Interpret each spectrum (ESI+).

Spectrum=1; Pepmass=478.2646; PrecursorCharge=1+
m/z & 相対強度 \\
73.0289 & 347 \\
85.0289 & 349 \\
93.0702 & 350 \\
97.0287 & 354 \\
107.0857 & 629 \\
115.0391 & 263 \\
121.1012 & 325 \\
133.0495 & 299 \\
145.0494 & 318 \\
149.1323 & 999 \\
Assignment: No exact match. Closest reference: [(1S,5R)-6,6-Dimethylbicyclo[3.1.1]hept-2-en-2-yl]methyl 6-O-alpha-L-arabinopyranosyl-beta-D-glucopyranoside, CC1(C)C2CC=C(COC3OC(COC4OCC(O)C(O)C4O)C(O)C(O)C3O)C1C2 ([M+NH4]+ 464.2490), shifted by +14.0157 (+CH2). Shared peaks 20, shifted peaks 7. Likely C22H36O10, observed as [M+NH4]+. Suggests one more CH2 (methylated form or homolog). The formula is firmer than the structure. It comes off at 5.6 min.
Peak assignments: m/z 73.0289 C3H5O2+; m/z 85.0289 C4H5O2+; m/z 93.0702 C7H9+; m/z 97.0287 C5H5O2+; m/z 107.0857 C8H11+; m/z 115.0391 C5H7O3+; m/z 121.1012 C9H13+; m/z 133.0495 C5H9O4+; m/z 145.0494 C6H9O4+; m/z 149.1323 C11H17+

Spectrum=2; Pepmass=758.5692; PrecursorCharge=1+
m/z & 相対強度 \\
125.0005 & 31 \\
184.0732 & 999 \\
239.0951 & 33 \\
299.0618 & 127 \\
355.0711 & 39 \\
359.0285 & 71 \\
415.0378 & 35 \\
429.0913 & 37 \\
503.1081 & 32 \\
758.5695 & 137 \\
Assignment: Level 3: PC 34:2 | C42H80NO8P | [M+H]+. It comes off at 7.9 min.
Peak assignments: m/z 184.0732 C5H15NO4P+; m/z 758.5695 C42H81NO8P+ precursor

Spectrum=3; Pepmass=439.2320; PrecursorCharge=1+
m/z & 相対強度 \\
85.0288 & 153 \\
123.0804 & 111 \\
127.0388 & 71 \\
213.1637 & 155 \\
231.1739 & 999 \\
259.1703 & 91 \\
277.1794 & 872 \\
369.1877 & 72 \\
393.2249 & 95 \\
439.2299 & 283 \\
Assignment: Ion C23H35O8+, likely [M+H]+ of C23H34O8; structure open. Estimated probability 0.87. It comes off at 5.3 min.
Chance of each structure for C23H34O8 [M+H]+: 0.12 CC1(C(=O)OC2OC(CO)C(O)C(O)C2O)CCCC2(C)C3CCC(=O)C=C3CCC12 (in silico); 0.88 something else
Peak assignments: m/z 85.0288 C4H5O2+; m/z 123.0804 C8H11O+; m/z 127.0388 C6H7O3+; m/z 213.1637 C16H21+; m/z 231.1739 C16H23O+; m/z 277.1794 C17H25O3+; m/z 439.2299 C23H35O8+ precursor

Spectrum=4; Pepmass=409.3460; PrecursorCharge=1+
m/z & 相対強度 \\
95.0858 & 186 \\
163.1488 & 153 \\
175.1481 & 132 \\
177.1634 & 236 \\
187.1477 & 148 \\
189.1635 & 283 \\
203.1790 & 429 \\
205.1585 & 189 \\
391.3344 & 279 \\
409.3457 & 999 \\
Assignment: Composition C29H45O+; not identified further. Estimated probability 0.99. It comes off at 7.4 min.
Peak assignments: m/z 95.0858 C7H11+; m/z 163.1488 C12H19+; m/z 175.1481 C13H19+; m/z 177.1634 C13H21+; m/z 187.1477 C14H19+; m/z 189.1635 C14H21+; m/z 203.1790 C15H23+; m/z 205.1585 C14H21O+; m/z 409.3457 C29H45O+ precursor

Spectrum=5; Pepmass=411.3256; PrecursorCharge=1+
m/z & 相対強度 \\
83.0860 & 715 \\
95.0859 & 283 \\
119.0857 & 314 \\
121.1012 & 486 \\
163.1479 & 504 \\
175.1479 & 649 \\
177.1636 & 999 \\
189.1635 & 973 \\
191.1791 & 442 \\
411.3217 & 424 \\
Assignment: Composition C28H43O2+; not identified further. Estimated probability 1.00. It comes off at 7.6 min.
Peak assignments: m/z 83.0860 C6H11+; m/z 95.0859 C7H11+; m/z 119.0857 C9H11+; m/z 121.1012 C9H13+; m/z 163.1479 C12H19+; m/z 175.1479 C13H19+; m/z 177.1636 C13H21+; m/z 189.1635 C14H21+; m/z 191.1791 C14H23+; m/z 411.3217 C28H43O2+ precursor

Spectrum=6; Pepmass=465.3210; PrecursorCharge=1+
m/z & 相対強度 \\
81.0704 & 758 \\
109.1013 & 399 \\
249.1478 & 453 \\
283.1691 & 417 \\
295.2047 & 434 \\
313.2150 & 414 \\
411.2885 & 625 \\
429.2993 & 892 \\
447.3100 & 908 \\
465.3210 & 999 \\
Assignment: Composition C27H45O6+; not identified further. Class: Steroids and steroid derivatives. Estimated probability 0.99. It comes off at 5.8 min.
Chance of each structure for C27H44O6 [M+H]+: 0.47 Ponasterone A, CC(C)CCC(O)C(C)(O)C1CCC2(O)C3=CC(=O)C4CC(O)C(O)CC4(C)C3CCC12C; 0.22 Ecdysone, CC(C(O)CCC(C)(C)O)C1CCC2(O)C3=CC(=O)C4CC(O)C(O)CC4(C)C3CCC12C; 0.09 CC(C)(O)CCC(O)C(C)(O)C1CCC2C3=CC(=O)C4CC(O)C(O)CC4(C)C3CCC21C; 0.22 something else
Peak assignments: m/z 81.0704 C6H9+; m/z 109.1013 C8H13+; m/z 249.1478 C15H21O3+; m/z 411.2885 C27H39O3+; m/z 429.2993 C27H41O4+; m/z 447.3100 C27H43O5+; m/z 465.3210 C27H45O6+ precursor

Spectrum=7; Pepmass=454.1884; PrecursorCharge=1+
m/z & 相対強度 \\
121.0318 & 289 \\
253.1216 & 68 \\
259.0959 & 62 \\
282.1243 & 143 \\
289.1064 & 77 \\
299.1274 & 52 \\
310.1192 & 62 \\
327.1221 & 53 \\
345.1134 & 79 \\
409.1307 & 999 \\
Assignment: Unknown. It comes off at 5.4 min.

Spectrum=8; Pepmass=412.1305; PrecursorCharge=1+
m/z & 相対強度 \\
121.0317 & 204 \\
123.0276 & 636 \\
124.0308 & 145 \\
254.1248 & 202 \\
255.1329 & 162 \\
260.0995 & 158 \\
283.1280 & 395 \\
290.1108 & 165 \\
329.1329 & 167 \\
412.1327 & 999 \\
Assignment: Unassigned. It comes off at 5.4 min.

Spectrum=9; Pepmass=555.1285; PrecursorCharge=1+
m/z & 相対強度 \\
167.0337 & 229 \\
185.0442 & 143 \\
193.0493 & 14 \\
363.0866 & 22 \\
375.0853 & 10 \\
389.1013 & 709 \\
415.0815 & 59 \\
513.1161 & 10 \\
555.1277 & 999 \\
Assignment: Ion C31H23O10+, likely [M+H]+ of C31H22O10; structure open. Class: Flavonoids. Estimated probability 1.00. It comes off at 7.6 min.
Chance of each structure for C31H22O10 [M+H]+: 0.07 COc1cc(O)c2c(c1)OC(c1ccc(O)c(-c3c(O)cc4oc(-c5ccc(O)cc5)cc(=O)c4c3O)c1)CC2=O (in silico); 0.03 COc1cc(O)c2c(c1)OC(c1ccc(O)c(-c3c(O)cc(O)c4c(=O)cc(-c5ccc(O)cc5)oc34)c1)CC2=O; 0.90 something else
Peak assignments: m/z 167.0337 C8H7O4+; m/z 185.0442 C8H9O5+; m/z 389.1013 C23H17O6+; m/z 415.0815 C24H15O7+; m/z 555.1277 C31H23O10+ precursor

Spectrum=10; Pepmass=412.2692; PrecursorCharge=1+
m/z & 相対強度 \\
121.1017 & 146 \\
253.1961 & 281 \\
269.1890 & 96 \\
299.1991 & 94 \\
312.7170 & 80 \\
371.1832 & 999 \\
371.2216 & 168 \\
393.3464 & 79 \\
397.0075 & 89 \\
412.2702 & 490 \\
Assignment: No annotation. It comes off at 7.6 min.

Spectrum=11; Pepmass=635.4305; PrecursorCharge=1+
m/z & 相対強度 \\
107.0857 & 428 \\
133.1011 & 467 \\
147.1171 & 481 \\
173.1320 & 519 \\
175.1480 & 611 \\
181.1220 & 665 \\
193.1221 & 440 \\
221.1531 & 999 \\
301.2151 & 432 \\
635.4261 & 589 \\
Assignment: Unknown. It comes off at 7.7 min.

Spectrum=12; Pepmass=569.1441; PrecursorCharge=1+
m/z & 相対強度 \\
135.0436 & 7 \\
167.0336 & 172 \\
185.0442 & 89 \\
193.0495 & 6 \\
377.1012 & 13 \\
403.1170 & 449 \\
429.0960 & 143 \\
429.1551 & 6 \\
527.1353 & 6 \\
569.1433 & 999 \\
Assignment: Ion C32H25O10+, likely [M+H]+ of C32H24O10; structure open. Class: Flavonoids. Estimated probability 1.00. It comes off at 7.7 min.
Peak assignments: m/z 167.0336 C8H7O4+; m/z 185.0442 C8H9O5+; m/z 403.1170 C24H19O6+; m/z 429.0960 C25H17O7+; m/z 569.1433 C32H25O10+ precursor

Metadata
Organism or sample type: Podocarpus macrophyllus
MS platform: Orbitrap Fusion
Sample: material: flower; setting: botanical garden, adult live plants
Title: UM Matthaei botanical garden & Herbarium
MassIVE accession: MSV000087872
